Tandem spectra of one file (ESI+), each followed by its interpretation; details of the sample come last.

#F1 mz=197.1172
strong (>30%): 179.107 [C11H15O2+] 197.117 [C11H17O3+ precursor] 135.117 [C10H15+] 107.086 [C8H11+] 133.101 [C10H13+] 161.096 [C11H13O+]
medium (5-30%): 119.086 [C9H11+] 93.070 [C7H9+] 105.070 [C8H9+] 137.060 [C8H9O2+] 151.112 [C10H15O+] 137.096 [C9H13O+] 123.080 [C8H11O+]
weak (<5%): 109.065 [C7H9O+]
[M+H]+, C11H16O3, CC12CC(O)CC(C)(C)C1=CC(=O)O2, Loliolide [level 2]. Observed at 4.8 min.

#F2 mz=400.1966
strong (>30%): 365.160 [C19H25O7+] 365.122 347.149 [C19H23O6+] 319.154 [C18H23O5+] 301.144 [C18H21O4+] 319.117 [C17H19O6+] 337.128 [C17H21O7+] 347.112 329.138 [C19H21O5+] 383.133 383.171 [C19H27O8+] 101.060 [C5H9O2+] 337.165 [C18H25O6+]
medium (5-30%): 291.123 [C16H19O5+]
Ion C19H30NO8+, likely [M+NH4]+ of C19H26O8; structure open. Observed at 4.8 min.

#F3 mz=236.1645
strong (>30%): 187.112 [C13H15O+] 169.101 [C13H13+] 236.165 [C14H22NO2+ precursor] 91.054 [C7H7+]
medium (5-30%): 115.039 143.086 [C11H11+] 141.070 [C11H9+] 204.102 87.044 [C4H7O2+] 218.081
weak (<5%): 218.117 105.070 191.126 145.101
Ion C14H22NO2+, likely [M+NH4]+ of C14H18O2; structure open. Observed at 4.8 min.

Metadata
Source given for the study: Ocean Environmental Samples
MS platform: Q Exactive
Sample metadata: method: Q Exactive LC-MS
Project: 220420 PlumesBlooms EnvMetabOrbi
